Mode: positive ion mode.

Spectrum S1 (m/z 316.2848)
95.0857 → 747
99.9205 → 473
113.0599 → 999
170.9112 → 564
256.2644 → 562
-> Ion formula C18H38NO3+; adduct and structure open. Confidence 0.99. It comes off at 317 s.
Peak assignments: 95.0857 = C7H11+; 113.0599 = C6H9O2+; 256.2644 = C16H34NO+ (loss of C2H4O2)

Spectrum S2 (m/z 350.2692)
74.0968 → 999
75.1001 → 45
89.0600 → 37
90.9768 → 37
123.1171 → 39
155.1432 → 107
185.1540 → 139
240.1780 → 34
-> Ion formula C21H36NO3+; adduct and structure open. Confidence 0.99. It comes off at 320 s.
Peak assignments: 74.0968 = C4H12N+; 155.1432 = C10H19O+ (loss of C11H17NO2); 185.1540 = C11H21O2+ (loss of C10H15NO)

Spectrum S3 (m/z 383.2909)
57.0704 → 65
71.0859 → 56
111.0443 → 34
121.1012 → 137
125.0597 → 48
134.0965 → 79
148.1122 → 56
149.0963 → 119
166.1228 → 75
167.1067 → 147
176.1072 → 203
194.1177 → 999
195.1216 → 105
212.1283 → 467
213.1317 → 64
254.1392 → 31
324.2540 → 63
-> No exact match. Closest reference: a known compound, CC(=O)OCCc1ccc(OCC(O)CNC(C)(C)C)cc1 ([M+NH4]+ 327.2278), shifted by +56.0626 (+C4H8). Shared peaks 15, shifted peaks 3. So [M+NH4]+ of C21H35NO4. The link is tentative. It comes off at 367 s.
Peak assignments: 57.0704 = C4H9+; 111.0443 = C6H7O2+; 121.1012 = C9H13+; 125.0597 = C7H9O2+; 134.0965 = C9H12N+; 148.1122 = C10H14N+; 149.0963 = C10H13O+; 166.1228 = C10H16NO+; 167.1067 = C10H15O2+; 176.1072 = C11H14NO+; 194.1177 = C11H16NO2+ (loss of C10H23NO2); 212.1283 = C11H18NO3+ (loss of C10H21NO); 324.2540 = C19H34NO3+ (loss of C2H5NO)

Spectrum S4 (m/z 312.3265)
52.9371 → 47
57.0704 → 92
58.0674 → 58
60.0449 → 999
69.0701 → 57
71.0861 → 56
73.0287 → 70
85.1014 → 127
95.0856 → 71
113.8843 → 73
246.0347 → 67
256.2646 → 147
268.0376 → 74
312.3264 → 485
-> C20H42NO+; most likely C20H41NO as [M+H]+. No structure assigned. Confidence 0.93. It comes off at 423 s.
Peak assignments: 57.0704 = C4H9+; 60.0449 = C2H6NO+; 69.0701 = C5H9+; 71.0861 = C5H11+; 85.1014 = C6H13+; 95.0856 = C7H11+; 256.2646 = C16H34NO+ (loss of C4H8); 312.3264 = C20H42NO+ precursor
Structure candidates for C20H41NO [M+H]+, most likely first: N-octadecylacetamide, CCCCCCCCCCCCCCCCCCNC(C)=O: 0.19; N-octadecan-2-ylacetamide, CCCCCCCCCCCCCCCCC(C)NC(C)=O: 0.04; not listed: 0.77

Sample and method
Sample origin: Homo sapiens
Instrument: Q Exactive
Study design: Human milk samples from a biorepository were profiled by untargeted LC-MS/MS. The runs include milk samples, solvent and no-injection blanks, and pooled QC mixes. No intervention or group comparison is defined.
Sample: material: human milk
